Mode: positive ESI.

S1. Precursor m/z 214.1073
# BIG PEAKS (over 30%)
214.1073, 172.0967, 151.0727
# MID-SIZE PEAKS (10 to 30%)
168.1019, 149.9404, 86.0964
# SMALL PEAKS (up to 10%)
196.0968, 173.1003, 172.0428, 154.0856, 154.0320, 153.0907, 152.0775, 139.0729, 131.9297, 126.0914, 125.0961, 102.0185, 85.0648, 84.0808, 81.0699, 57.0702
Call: The ion is C10H16NO4+. Confidence 1.00. Observed at 1.6 min.
Assigned peaks: 214.1073: precursor; 196.0968: C10H14NO3+ (H2O lost); 172.0967: C8H14NO3+ (C2H2O lost); 168.1019: C9H14NO2+ (CH2O2 lost); 153.0907: C9H13O2+ (CH3NO2 lost); 126.0914: C7H12NO+ (C3H4O3 lost); 125.0961: C8H13O+ (C2H3NO3 lost); 86.0964: C5H12N+; 85.0648: C5H9O+; 57.0702: C4H9+

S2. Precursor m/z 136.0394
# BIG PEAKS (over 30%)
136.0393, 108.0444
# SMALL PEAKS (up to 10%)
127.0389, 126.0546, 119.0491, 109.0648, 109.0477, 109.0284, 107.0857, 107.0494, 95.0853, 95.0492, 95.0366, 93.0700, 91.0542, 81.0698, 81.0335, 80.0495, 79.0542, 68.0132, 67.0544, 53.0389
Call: The ion is C7H6NO2+. Confidence 0.98. Observed at 1.3 min.
Assigned peaks: 136.0393: precursor; 109.0284: C6H5O2+ (HCN lost); 108.0444: C6H6NO+ (CO lost); 81.0335: C5H5O+ (C2HNO lost); 80.0495: C5H6N+ (C2O2 lost); 68.0132: C3H2NO+ (C4H4O lost)

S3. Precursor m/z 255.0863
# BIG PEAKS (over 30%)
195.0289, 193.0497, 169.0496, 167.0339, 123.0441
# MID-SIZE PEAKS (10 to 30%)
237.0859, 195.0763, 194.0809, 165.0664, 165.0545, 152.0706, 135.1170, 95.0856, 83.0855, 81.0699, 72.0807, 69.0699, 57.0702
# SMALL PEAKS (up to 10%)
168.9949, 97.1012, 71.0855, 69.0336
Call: Ion C12H15O6+, likely [M+H]+ of C12H14O6; structure open. Confidence 0.97. Observed at 1.5 min.
Assigned peaks: 195.0289: C9H7O5+ (C3H8O lost); 193.0497: C10H9O4+ (C2H6O2 lost); 169.0496: C8H9O4+ (C4H6O2 lost); 167.0339: C8H7O4+ (C4H8O2 lost); 165.0545: C9H9O3+ (C3H6O3 lost); 123.0441: C7H7O2+; 95.0856: C7H11+; 83.0855: C6H11+; 81.0699: C6H9+; 71.0855: C5H11+; 69.0699: C5H9+; 69.0336: C4H5O+; 57.0702: C4H9+
Chance of each structure for C12H14O6 [M+H]+: CC(O)CC(=O)c1c(O)cc(O)cc1CC(=O)O (in silico): 0.11; not listed: 0.89

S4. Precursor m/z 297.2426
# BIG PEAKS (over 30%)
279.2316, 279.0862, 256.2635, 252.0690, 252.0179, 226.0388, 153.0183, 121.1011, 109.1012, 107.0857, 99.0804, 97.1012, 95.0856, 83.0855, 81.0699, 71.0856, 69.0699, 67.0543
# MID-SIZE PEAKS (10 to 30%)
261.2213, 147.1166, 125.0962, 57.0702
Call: The ion is C18H33O3+. Confidence 1.00. Observed at 1.3 min.
Assigned peaks: 279.2316: C18H31O2+ (H2O lost); 261.2213: C18H29O+ (2 H2O lost); 147.1166: C11H15+; 125.0962: C8H13O+; 121.1011: C9H13+; 109.1012: C8H13+; 107.0857: C8H11+; 99.0804: C6H11O+; 97.1012: C7H13+; 95.0856: C7H11+; 83.0855: C6H11+; 81.0699: C6H9+; 71.0856: C5H11+; 69.0699: C5H9+; 67.0543: C5H7+; 57.0702: C4H9+

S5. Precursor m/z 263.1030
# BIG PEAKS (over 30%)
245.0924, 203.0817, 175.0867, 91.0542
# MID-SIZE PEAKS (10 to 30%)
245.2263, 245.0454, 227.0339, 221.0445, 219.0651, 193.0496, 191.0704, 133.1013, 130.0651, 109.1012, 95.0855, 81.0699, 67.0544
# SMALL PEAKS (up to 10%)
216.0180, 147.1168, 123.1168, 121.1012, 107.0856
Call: Ion C13H15N2O4+, likely [M+H]+ of C13H14N2O4; structure open. Confidence 0.96. Observed at 1.5 min.
Assigned peaks: 245.0924: C13H13N2O3+ (H2O lost); 219.0651: C12H11O4+ (CH4N2 lost); 203.0817: C11H11N2O2+ (C2H4O2 lost); 193.0496: C10H9O4+ (C3H6N2 lost); 191.0704: C11H11O3+ (C2H4N2O lost); 175.0867: C10H11N2O+ (C3H4O3 lost); 147.1168: C11H15+; 133.1013: C10H13+; 130.0651: C9H8N+; 121.1012: C9H13+; 107.0856: C8H11+; 95.0855: C7H11+; 91.0542: C7H7+; 81.0699: C6H9+; 67.0544: C5H7+
Chance of each structure for C13H14N2O4 [M+H]+: O=C(O)CC1NC(=O)C(Cc2ccccc2)NC1=O: 0.46; not listed: 0.54

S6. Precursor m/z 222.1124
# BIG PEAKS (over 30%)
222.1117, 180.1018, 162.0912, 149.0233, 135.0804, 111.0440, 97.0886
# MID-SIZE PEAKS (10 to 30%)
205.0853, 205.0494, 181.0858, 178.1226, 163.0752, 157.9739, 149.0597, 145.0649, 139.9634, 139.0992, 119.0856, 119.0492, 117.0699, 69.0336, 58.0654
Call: The ion is C12H16NO3+. Confidence 1.00. Observed at 1.6 min.
Assigned peaks: 222.1117: precursor; 205.0853: C12H13O3+ (NH3 lost); 181.0858: C10H13O3+ (C2H3N lost); 180.1018: C10H14NO2+ (C2H2O lost); 178.1226: C11H16NO+ (CO2 lost); 163.0752: C10H11O2+ (C2H5NO lost); 162.0912: C10H12NO+ (C2H4O2 lost); 149.0597: C9H9O2+ (C3H7NO lost); 149.0233: C8H5O3+ (C4H11N lost); 145.0649: C10H9O+ (C2H7NO2 lost); 135.0804: C9H11O+ (C3H5NO2 lost); 119.0856: C9H11+; 119.0492: C8H7O+; 117.0699: C9H9+; 111.0440: C6H7O2+; 69.0336: C4H5O+; 58.0654: C3H8N+

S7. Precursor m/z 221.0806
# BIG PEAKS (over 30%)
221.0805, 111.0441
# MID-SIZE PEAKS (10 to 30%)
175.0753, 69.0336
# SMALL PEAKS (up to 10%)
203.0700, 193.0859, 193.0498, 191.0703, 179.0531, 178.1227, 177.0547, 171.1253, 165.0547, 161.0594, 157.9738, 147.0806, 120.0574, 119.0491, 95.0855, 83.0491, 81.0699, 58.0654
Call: The ion is C12H13O4+. Confidence 0.99. Observed at 1.3 min.
Assigned peaks: 221.0805: precursor; 203.0700: C12H11O3+ (H2O lost); 193.0859: C11H13O3+ (CO lost); 193.0498: C10H9O4+ (C2H4 lost); 191.0703: C11H11O3+ (CH2O lost); 177.0547: C10H9O3+ (C2H4O lost); 175.0753: C11H11O2+ (CH2O2 lost); 165.0547: C9H9O3+ (C3H4O lost); 161.0594: C10H9O2+ (C2H4O2 lost); 147.0806: C10H11O+ (C2H2O3 lost); 120.0574: C8H8O+•; 119.0491: C8H7O+; 111.0441: C6H7O2+; 83.0491: C5H7O+; 81.0699: C6H9+; 69.0336: C4H5O+

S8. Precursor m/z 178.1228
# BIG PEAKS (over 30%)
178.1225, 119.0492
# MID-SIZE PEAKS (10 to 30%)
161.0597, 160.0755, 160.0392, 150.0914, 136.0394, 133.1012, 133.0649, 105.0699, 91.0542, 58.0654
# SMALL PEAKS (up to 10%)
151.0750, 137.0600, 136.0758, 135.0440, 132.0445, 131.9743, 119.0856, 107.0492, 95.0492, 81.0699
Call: The ion is C11H16NO+. Confidence 0.96. Observed at 1.5 min.
Assigned peaks: 178.1225: precursor; 150.0914: C9H12NO+ (C2H4 lost); 136.0758: C8H10NO+ (C3H6 lost); 133.1012: C10H13+ (CH3NO lost); 133.0649: C9H9O+ (C2H7N lost); 119.0856: C9H11+ (C2H5NO lost); 119.0492: C8H7O+ (C3H9N lost); 107.0492: C7H7O+ (C4H9N lost); 105.0699: C8H9+ (C3H7NO lost); 95.0492: C6H7O+ (C5H9N lost); 91.0542: C7H7+ (C4H9NO lost); 81.0699: C6H9+ (C5H7NO lost); 58.0654: C3H8N+
Chance of each structure for C11H16NO [M]+: (2-formylphenyl)methyl-trimethylazanium, C[N+](C)(C)Cc1ccccc1C=O: 0.25; trimethyl(phenacyl)azanium, C[N+](C)(C)CC(=O)c1ccccc1: 0.04; (3-formylphenyl)methyl-trimethylazanium, C[N+](C)(C)Cc1cccc(C=O)c1: 0.03; not listed: 0.68

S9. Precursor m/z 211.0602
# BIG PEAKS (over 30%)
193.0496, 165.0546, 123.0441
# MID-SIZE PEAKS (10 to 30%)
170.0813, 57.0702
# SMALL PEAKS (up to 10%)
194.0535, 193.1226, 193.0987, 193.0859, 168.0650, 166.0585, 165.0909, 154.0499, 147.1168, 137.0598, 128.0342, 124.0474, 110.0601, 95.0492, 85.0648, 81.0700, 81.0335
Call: Ion C10H11O5+, likely [M+H]+ of C10H10O5; structure open. Confidence 0.99. Observed at 1.6 min.
Assigned peaks: 193.0496: C10H9O4+ (H2O lost); 165.0546: C9H9O3+ (CH2O2 lost); 137.0598: C8H9O2+ (C2H2O3 lost); 123.0441: C7H7O2+ (C3H4O3 lost); 81.0335: C5H5O+

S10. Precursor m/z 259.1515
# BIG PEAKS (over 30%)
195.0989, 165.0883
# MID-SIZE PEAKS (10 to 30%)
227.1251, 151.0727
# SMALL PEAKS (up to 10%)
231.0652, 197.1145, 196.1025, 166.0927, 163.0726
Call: Ion C9H19N6O3+, likely [M+H]+ of C9H18N6O3; structure open. Confidence 0.97. Observed at 1.3 min.
Assigned peaks: 227.1251: C8H15N6O2+ (CH4O lost); 195.0989: C7H11N6O+ (C2H8O2 lost); 165.0883: C6H9N6+ (C3H10O3 lost)
Chance of each structure for C9H18N6O3 [M+H]+: COCNc1nc(NCOC)nc(NCOC)n1: 0.45; COCNc1nc(N)nc(N(COC)COC)n1: 0.24; not listed: 0.31

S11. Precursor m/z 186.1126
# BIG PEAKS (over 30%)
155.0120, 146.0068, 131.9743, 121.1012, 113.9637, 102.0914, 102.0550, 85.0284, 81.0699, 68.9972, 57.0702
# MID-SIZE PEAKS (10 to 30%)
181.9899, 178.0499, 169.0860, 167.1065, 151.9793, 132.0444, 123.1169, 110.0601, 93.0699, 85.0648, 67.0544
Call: The ion is C9H16NO3+. Confidence 0.97. Observed at 1.3 min.
Assigned peaks: 169.0860: C9H13O3+ (NH3 lost); 93.0699: C7H9+ (C2H7NO3 lost); 85.0648: C5H9O+; 85.0284: C4H5O2+; 81.0699: C6H9+; 68.9972: C3HO2+; 67.0544: C5H7+; 57.0702: C4H9+

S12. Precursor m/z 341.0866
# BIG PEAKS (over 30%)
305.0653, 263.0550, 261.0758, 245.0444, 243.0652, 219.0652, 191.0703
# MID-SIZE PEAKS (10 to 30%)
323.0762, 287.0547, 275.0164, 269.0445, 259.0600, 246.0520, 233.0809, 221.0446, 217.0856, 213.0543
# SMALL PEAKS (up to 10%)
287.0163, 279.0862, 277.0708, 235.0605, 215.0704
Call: The ion is C15H17O9+. Confidence 0.97. Observed at 1.3 min.
Assigned peaks: 323.0762: C15H15O8+ (H2O lost); 305.0653: C15H13O7+ (2 H2O lost); 287.0547: C15H11O6+ (3 H2O lost); 279.0862: C14H15O6+ (CH2O3 lost); 277.0708: C14H13O6+ (CH2O2 + H2O lost); 269.0445: C15H9O5+ (H8O4 lost); 263.0550: C13H11O6+ (C2H6O3 lost); 261.0758: C14H13O5+ (CH4O4 lost); 259.0600: C14H11O5+ (CH6O4 lost); 246.0520: C13H10O5+•; 245.0444: C13H9O5+ (C2H8O4 lost); 243.0652: C14H11O4+ (CH6O5 lost); 235.0605: C12H11O5+; 233.0809: C13H13O4+; 221.0446: C11H9O5+; 219.0652: C12H11O4+; 217.0856: C13H13O3+; 215.0704: C13H11O3+; 213.0543: C13H9O3+; 191.0703: C11H11O3+

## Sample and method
Species: Alternaria
Instrument: Q Exactive
Extract: ethyl acetate
Method: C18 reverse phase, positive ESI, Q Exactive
Material: fungal culture extract
Time: 3 weeks
Study: Chemical and Genetic Fungal Diversity
Keywords: LCMS, ALTERNARIA
